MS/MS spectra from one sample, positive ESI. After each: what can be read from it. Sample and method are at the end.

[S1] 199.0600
81.0337: 11
95.0491: 188 [C6H7O+ (C3H4O4 lost)]
100.0755: 152
106.9917: 21
109.0283: 117 [C6H5O2+ (C3H6O3 lost)]
111.0438: 40
120.0565: 11
125.0023: 27
139.0388: 999 [C7H7O3+ (C2H4O2 lost)]
153.1021: 16
155.0697: 13
157.0496: 49 [C7H9O4+ (C2H2O lost)]
158.0024: 18
167.0338: 257 [C8H7O4+ (CH4O lost)]
181.0972: 16
199.0591: 49 [C9H11O5+ (precursor)]
C9H11O5+; most likely C9H10O5 as [M+H]+. No structure assigned. Confidence 0.87. Observed at 0.6 min.

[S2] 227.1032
84.0444: 528 [C4H6NO+ (C6H9NO3 lost)]
84.0808: 25 [C5H10N+ (C5H5NO4 lost)]
90.9765: 42
99.0373: 14
116.0705: 999 [C5H10NO2+ (C5H5NO2 lost)]
119.9685: 14
181.0966: 141 [C9H13N2O2+ (CH2O2 lost)]
209.0914: 110 [C10H13N2O3+ (H2O lost)]
227.1030: 275 [C10H15N2O4+ (precursor)]
[M+H]+ of C10H14N2O4. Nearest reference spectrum PyroGlu-Pro, O=C1CCC(C(=O)N2CCCC2C(=O)O)N1; the fit is partial, so an isomer is as likely. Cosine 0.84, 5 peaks. Observed at 0.6 min.

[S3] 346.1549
234.0917: 20
246.0914: 39
274.0860: 999 [C18H12NO2+ (C3H8N2 lost)]
289.0968: 129 [C18H13N2O2+ (C3H7N lost)]
301.0975: 33
329.1286: 104 [C21H17N2O2+ (NH3 lost)]
346.1545: 454 [C21H20N3O2+ (precursor)]
C21H20N3O2+; most likely C21H19N3O2 as [M+H]+. No structure assigned. Confidence 0.72. Observed at 2.4 min.

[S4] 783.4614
132.1019: 63 [C6H14NO2+]
143.1176: 111 [C7H15N2O+]
153.1025: 37
161.0917: 34
169.1332: 462 [C9H17N2O+]
171.1127: 449 [C8H15N2O2+]
173.1282: 51 [C8H17N2O2+]
181.0971: 122 [C9H13N2O2+]
189.0868: 128 [C7H13N2O4+]
197.1284: 275 [C10H17N2O2+]
199.1075: 360 [C9H15N2O3+]
201.1239: 111 [C9H17N2O3+]
219.1340: 135 [C9H19N2O4+]
268.1308: 199 [C13H14N7+]
268.1647: 212 [C13H22N3O3+]
286.1401: 99
304.1520: 36
320.1816: 53
330.1647: 44 [C14H24N3O6+]
367.2329: 56
376.9275: 36
381.2114: 49
417.1776: 52
417.2342: 999
464.2884: 42
613.3535: 346
652.3610: 40
755.3280: 42
783.4564: 80 [C36H63N8O11+ (precursor)]
C36H63N8O11+; most likely C36H62N8O11 as [M+H]+. No structure assigned. Confidence 0.98. Observed at 2.7 min.

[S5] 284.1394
115.0865: 14 [C5H11N2O+ (C11H7NO lost)]
118.0648: 11
125.0708: 16 [C6H9N2O+ (C10H9NO lost)]
130.0651: 999 [C9H8N+ indolylmethyl (quinolinium)]
132.0807: 64 [C9H10N+ (*Cc1c[nH]c2ccccc12)]
155.0817: 16 [C7H11N2O2+ (*C1NC(=O)C2CCCN2C1=O)]
159.0915: 26 [C10H11N2+ tryptophan immonium]
170.0598: 114 [C11H8NO+ (C5H10N2O lost)]
242.9943: 23
261.0039: 30
284.1390: 191 [C16H18N3O2+ (precursor)]
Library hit: cyclo(L-Trp-L-Pro); C16H17N3O2; [M+H]+; O=C1NC(Cc2c[nH]c3ccccc23)C(=O)N2CCCC12. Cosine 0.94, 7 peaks. Observed at 2.8 min.

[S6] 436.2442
86.0601: 78 [C4H8NO+]
86.0964: 624 [C5H12N+]
95.0645: 18
114.0546: 22
131.0848: 32
132.0656: 142 [C5H10NO3+]
132.1012: 28
140.0677: 51
146.0963: 23
149.0238: 22
154.1226: 60 [C9H16NO+]
157.0651: 37
174.0910: 269 [C11H12NO+]
175.0750: 23
182.1174: 77 [C10H16NO2+]
192.1021: 90 [C11H14NO2+]
199.1437: 215 [C10H19N2O2+]
200.1276: 55 [C10H18NO3+]
216.7883: 21
217.1552: 97 [C10H21N2O3+]
227.1387: 51 [C11H19N2O3+]
228.1230: 28
242.1174: 23
245.1493: 999 [C11H21N2O4+ (C11H13NO2 lost)]
277.0584: 16
287.1356: 19
305.1502: 30
306.1329: 34
323.1606: 37
372.2300: 19
408.2462: 31
418.2334: 227 [C22H32N3O5+ (H2O lost)]
436.2425: 153 [C22H34N3O6+ (precursor)]
C22H34N3O6+; most likely C22H33N3O6 as [M+H]+. No structure assigned. Confidence 0.96. Observed at 3.0 min.

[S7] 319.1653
106.0648: 34
124.0755: 54 [C7H10NO+ (C10H13NO3 lost)]
126.0911: 10
132.0803: 33
134.0600: 26
135.0677: 19
136.0756: 26
138.0906: 10
148.0755: 999 [C9H10NO+ (C8H13NO3 lost)]
149.0833: 25
150.0911: 24
166.0861: 988 [C9H12NO2+ (C8H11NO2 lost)]
176.0706: 52 [C10H10NO2+ (C7H13NO2 lost)]
177.0783: 12
178.0863: 27
194.0809: 616 [C10H12NO3+ (C7H11NO lost)]
231.1490: 38
259.1442: 30
273.1595: 297 [C16H21N2O2+ (CH2O2 lost)]
283.1431: 19
291.1702: 35
301.1543: 177 [C17H21N2O3+ (H2O lost)]
C17H23N2O4+; most likely C17H22N2O4 as [M+H]+. No structure assigned. Confidence 0.95. Observed at 3.1 min.

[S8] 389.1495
136.8398: 9
237.1032: 10
272.1060: 19 [C19H14NO+ (C4H7NO3 lost)]
274.0875: 14
289.0968: 252 [C18H13N2O2+ (C5H8O2 lost)]
290.0801: 75 [C18H12NO3+ (C5H9NO lost)]
297.1758: 11
300.1022: 14 [C20H14NO2+ (C3H7NO2 lost)]
315.1490: 24 [C21H19N2O+ (C2H2O3 lost)]
327.1496: 15 [C22H19N2O+ (CH2O3 lost)]
343.1433: 43 [C22H19N2O2+ (CH2O2 lost)]
352.1027: 13
371.1394: 103 [C23H19N2O3+ (H2O lost)]
389.1492: 999 [C23H21N2O4+ (precursor)]
Composition C23H21N2O4+; not identified further. Confidence 0.98. Observed at 3.2 min.

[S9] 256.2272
81.0700: 108 [C6H9+ (C9H21NO2 lost)]
83.0857: 48 [C6H11+ (C9H19NO2 lost)]
84.9597: 32
86.0599: 41 [C4H8NO+ (C11H22O lost)]
89.0597: 29
91.9474: 13
95.0854: 76 [C7H11+ (C8H19NO2 lost)]
97.1011: 59 [C7H13+ (C8H17NO2 lost)]
109.1010: 125 [C8H13+ (C7H17NO2 lost)]
114.0229: 12
123.1169: 107 [C9H15+ (C6H15NO2 lost)]
133.0860: 16
158.9276: 26
176.9381: 15
186.9225: 27
196.2057: 999 [C13H26N+ (C2H4O2 lost)]
204.9336: 25
232.9276: 78
238.2162: 267 [C15H28NO+ (H2O lost)]
239.1489: 22
250.9378: 23
256.2275: 87 [C15H30NO2+ (precursor)]
C15H30NO2+; most likely C15H29NO2 as [M+H]+. No structure assigned. Confidence 0.92. Observed at 3.2 min.

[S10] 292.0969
107.0491: 999 [C7H7O+ (C11H7NO2 lost)]
130.0649: 31
158.0601: 91 [C10H8NO+ (C8H6O2 lost)]
186.0548: 969 [C11H8NO2+ (C7H6O lost)]
236.1068: 26
256.0752: 24
274.0858: 140 [C18H12NO2+ (H2O lost)]
292.0966: 327 [C18H14NO3+ (precursor)]
C18H14NO3+; most likely C18H13NO3 as [M+H]+. No structure assigned. Confidence 0.77. Observed at 3.2 min.

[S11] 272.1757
84.0808: 37
86.0965: 732 [C5H12N+ (C11H10N2O lost)]
113.1072: 49 [C6H13N2+ (C10H9NO lost)]
130.0659: 20
132.0811: 90 [C9H10N+ (C7H12N2O lost)]
141.1021: 197 [C7H13N2O+ (C9H9N lost)]
144.0804: 109 [C10H10N+ (C6H12N2O lost)]
159.0916: 999 [C10H11N2+ (C6H11NO lost)]
169.0752: 17
174.9006: 26
181.8141: 16
192.9108: 37
199.0862: 30
227.1545: 27
248.9002: 22
254.1651: 53 [C16H20N3+ (H2O lost)]
255.1477: 35
272.1750: 93 [C16H22N3O+ (precursor)]
Composition C16H22N3O+; not identified further. Confidence 0.93. Observed at 3.2 min.

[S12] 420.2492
77.9774: 21
81.8813: 17
86.0964: 394 [C5H12N+]
98.0599: 100 [C5H8NO+]
116.0704: 114 [C5H10NO2+]
157.0646: 25
174.0912: 178 [C11H12NO+]
183.1490: 186 [C10H19N2O+]
184.1330: 47 [C10H18NO2+]
192.1016: 53 [C11H14NO2+]
201.1593: 24
211.1443: 63 [C11H19N2O2+]
220.0978: 32
229.1545: 999 [C11H21N2O3+ (C11H13NO2 lost)]
260.1649: 28
271.1440: 26
272.1277: 35
279.7639: 22
289.1539: 149 [C16H21N2O3+ (C6H13NO2 lost)]
305.1852: 36
307.1647: 24
317.1516: 27
359.1339: 22
392.2562: 31
402.2379: 280 [C22H32N3O4+ (H2O lost)]
420.2484: 67 [C22H34N3O5+ (precursor)]
C22H34N3O5+; most likely C22H33N3O5 as [M+H]+. No structure assigned. Confidence 0.86. Observed at 3.2 min.

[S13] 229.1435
93.0698: 13
95.0489: 46 [C6H7O+ (C6H14O3 lost)]
95.0856: 34
109.1012: 999 [C8H13+ (C4H8O4 lost)]
119.0856: 40
121.0643: 11
123.1169: 145 [C9H15+ (C3H6O4 lost)]
127.1117: 496 [C8H15O+ (C4H6O3 lost)]
133.1012: 43 [C10H13+ (C2H8O4 lost)]
137.0960: 107 [C9H13O+ (C3H8O3 lost)]
143.0857: 11
151.1119: 34
155.1068: 65 [C9H15O2+ (C3H6O2 lost)]
161.0961: 93 [C11H13O+ (CH8O3 lost)]
169.1218: 11
173.1172: 105 [C9H17O3+ (C3H4O lost)]
179.1066: 179 [C11H15O2+ (CH6O2 lost)]
183.1375: 10
197.1171: 125 [C11H17O3+ (CH4O lost)]
211.1328: 21
C12H21O4+; most likely C12H20O4 as [M+H]+. No structure assigned. Confidence 0.99. Observed at 3.4 min.

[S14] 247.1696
79.0543: 75 [C6H7+ (C10H16O2 lost)]
81.0700: 165 [C6H9+ (C10H14O2 lost)]
91.0540: 293 [C7H7+ (C9H16O2 lost)]
93.0698: 179 [C7H9+ (C9H14O2 lost)]
95.0855: 232 [C7H11+ (C9H12O2 lost)]
105.0698: 185 [C8H9+ (C8H14O2 lost)]
107.0855: 119 [C8H11+ (C8H12O2 lost)]
109.1008: 98 [C8H13+ (C8H10O2 lost)]
117.0698: 103 [C9H9+ (C7H14O2 lost)]
119.0855: 335 [C9H11+ (C7H12O2 lost)]
124.0868: 76
129.0702: 88 [C10H9+ (C6H14O2 lost)]
131.0856: 200 [C10H11+ (C6H12O2 lost)]
133.1015: 224 [C10H13+ (C6H10O2 lost)]
141.0702: 55
143.0853: 63 [C11H11+ (C5H12O2 lost)]
145.1010: 409 [C11H13+ (C5H10O2 lost)]
147.1164: 198 [C11H15+ (C5H8O2 lost)]
149.0962: 59 [C10H13O+ (C6H10O lost)]
157.1014: 247 [C12H13+ (C4H10O2 lost)]
159.1168: 169 [C12H15+ (C4H8O2 lost)]
163.1113: 64 [C11H15O+ (C5H8O lost)]
169.1012: 137 [C13H13+ (C3H10O2 lost)]
171.1167: 50 [C13H15+ (C3H8O2 lost)]
173.0962: 102 [C12H13O+ (C4H10O lost)]
173.1322: 160 [C13H17+ (C3H6O2 lost)]
175.1121: 214 [C12H15O+ (C4H8O lost)]
180.1103: 55
183.1169: 147 [C14H15+ (C2H8O2 lost)]
185.1328: 241 [C14H17+ (C2H6O2 lost)]
187.1116: 114 [C13H15O+ (C3H8O lost)]
187.1478: 501 [C14H19+ (C2H4O2 lost)]
201.1636: 126 [C15H21+ (CH2O2 lost)]
211.1485: 235 [C16H19+ (2 H2O lost)]
229.1588: 381 [C16H21O+ (H2O lost)]
247.1692: 999 [C16H23O2+ (precursor)]
Composition C16H23O2+; not identified further. Confidence 1.00. Observed at 3.4 min.

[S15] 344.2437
79.0545: 311 [C6H7+]
81.0699: 401 [C6H9+]
91.0543: 331 [C7H7+]
93.0697: 312 [C7H9+]
95.0492: 136 [C6H7O+]
95.0856: 181 [C7H11+]
97.0648: 135 [C6H9O+]
105.0697: 232 [C8H9+]
107.0491: 135 [C7H7O+]
107.0856: 243 [C8H11+]
109.0647: 112 [C7H9O+]
117.0696: 177 [C9H9+]
119.0855: 333 [C9H11+]
121.1011: 999 [C9H13+]
123.0808: 186 [C8H11O+]
125.0958: 111 [C8H13O+]
129.0696: 139 [C10H9+]
131.0858: 282 [C10H11+]
133.1012: 372 [C10H13+]
143.0853: 120 [C11H11+]
145.1014: 191 [C11H13+ (C7H21NO5 lost)]
147.1169: 407 [C11H15+ (C7H19NO5 lost)]
149.0961: 252 [C10H13O+ (C8H21NO4 lost)]
153.0907: 113 [C9H13O2+ (C9H21NO3 lost)]
157.1012: 320 [C12H13+ (C6H21NO5 lost)]
159.1170: 210 [C12H15+ (C6H19NO5 lost)]
161.0962: 158 [C11H13O+ (C7H21NO4 lost)]
163.1115: 130 [C11H15O+ (C7H19NO4 lost)]
171.1167: 172 [C13H15+ (C5H19NO5 lost)]
175.1116: 566 [C12H15O+ (C6H19NO4 lost)]
179.1070: 109 [C11H15O2+ (C7H19NO3 lost)]
193.1220: 383
237.1637: 126
255.1740: 202 [C18H23O+ (H11NO4 lost)]
273.1853: 478 [C18H25O2+ (H9NO3 lost)]
291.1960: 143 [C18H27O3+ (2 H2O + NH3 lost)]
C18H34NO5+; most likely C18H30O5 as [M+NH4]+. No structure assigned. Confidence 0.93. Observed at 3.4 min.

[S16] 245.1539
79.0544: 238 [C6H7+ (C10H14O2 lost)]
81.0700: 174 [C6H9+ (C10H12O2 lost)]
85.0283: 74 [C4H5O2+ (C12H16 lost)]
91.0542: 279 [C7H7+ (C9H14O2 lost)]
93.0699: 301 [C7H9+ (C9H12O2 lost)]
95.0490: 47 [C6H7O+ (C10H14O lost)]
95.0857: 106 [C7H11+ (C9H10O2 lost)]
105.0698: 259 [C8H9+ (C8H12O2 lost)]
107.0855: 138 [C8H11+ (C8H10O2 lost)]
117.0698: 314 [C9H9+ (C7H12O2 lost)]
119.0856: 193 [C9H11+ (C7H10O2 lost)]
128.0618: 62
129.0699: 379 [C10H9+ (C6H12O2 lost)]
131.0854: 496 [C10H11+ (C6H10O2 lost)]
132.0932: 116 [C10H12+•]
133.1008: 77 [C10H13+ (C6H8O2 lost)]
143.0855: 563 [C11H11+ (C5H10O2 lost)]
145.1012: 334 [C11H13+ (C5H8O2 lost)]
147.0803: 51 [C10H11O+ (C6H10O lost)]
151.0752: 46 [C9H11O2+ (C7H10 lost)]
155.0856: 94 [C12H11+ (C4H10O2 lost)]
156.0932: 45
157.1013: 423 [C12H13+ (C4H8O2 lost)]
159.1167: 59 [C12H15+ (C4H6O2 lost)]
167.0857: 120 [C13H11+ (C3H10O2 lost)]
171.0804: 47 [C12H11O+ (C4H10O lost)]
171.1165: 153 [C13H15+ (C3H6O2 lost)]
181.1008: 141 [C14H13+ (C2H8O2 lost)]
183.1167: 243 [C14H15+ (C2H6O2 lost)]
185.0968: 120 [C13H13O+ (C3H8O lost)]
185.1323: 999 [C14H17+ (C2H4O2 lost)]
199.1116: 114 [C14H15O+ (C2H6O lost)]
199.1481: 189 [C15H19+ (CH2O2 lost)]
209.1326: 196 [C16H17+ (2 H2O lost)]
227.1428: 261 [C16H19O+ (H2O lost)]
245.1535: 945 [C16H21O2+ (precursor)]
Composition C16H21O2+; not identified further. Confidence 1.00. Observed at 3.4 min.

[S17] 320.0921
81.0019: 41
88.0862: 34
121.1010: 50
139.1118: 37
167.1064: 80
207.0034: 36
232.0757: 87 [C16H10NO+ (C3H4O3 lost)]
249.0780: 79
260.0704: 996 [C17H10NO2+ (C2H4O2 lost)]
274.0864: 112 [C18H12NO2+ (CH2O2 lost)]
277.0459: 63
277.0735: 838 [C17H11NO3+•]
277.0992: 32
279.0862: 61
288.0652: 165 [C18H10NO3+ (CH4O lost)]
292.0965: 822 [C18H14NO3+ (CO lost)]
302.0809: 215 [C19H12NO3+ (H2O lost)]
302.1143: 95
306.0759: 512 [C18H12NO4+ (CH2 lost)]
320.0914: 999 [C19H14NO4+ (precursor)]
Composition C19H14NO4+; not identified further. Confidence 1.00. Observed at 3.4 min.

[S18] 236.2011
83.0855: 12
91.0542: 414 [C7H7+ (C8H19NO lost)]
97.1012: 53 [C7H13+ (C8H13NO lost)]
100.1121: 14
105.0698: 131 [C8H9+ (C7H17NO lost)]
106.0649: 25
109.1013: 22
114.1273: 21
117.0698: 162 [C9H9+ (C6H17NO lost)]
119.0854: 22
120.0807: 204 [C8H10N+ (C7H16O lost)]
131.0854: 148
145.1011: 50
218.1903: 999 [C15H24N+ (H2O lost)]
236.2007: 334 [C15H26NO+ (precursor)]
C15H26NO+; most likely C15H25NO as [M+H]+. No structure assigned. Confidence 0.99. Observed at 3.4 min.
Candidates for C15H25NO [M+H]+, with the chance of each: 23% 2-amino-1-phenylnonan-3-ol, CCCCCCC(O)C(N)Cc1ccccc1; 4% 2-amino-7-methyl-1-phenyloctan-3-ol, CC(C)CCCC(O)C(N)Cc1ccccc1; 73% none of these

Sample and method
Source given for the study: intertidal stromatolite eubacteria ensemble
Acquired on: Q Exactive
Preparation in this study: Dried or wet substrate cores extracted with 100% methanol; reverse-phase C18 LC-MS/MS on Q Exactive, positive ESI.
Time: day 2
Method: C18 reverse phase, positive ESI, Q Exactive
Core depth: bottom
Material: stromatolite substrate core
Setting: Lower of pool
Extract: methanol (100%)
Data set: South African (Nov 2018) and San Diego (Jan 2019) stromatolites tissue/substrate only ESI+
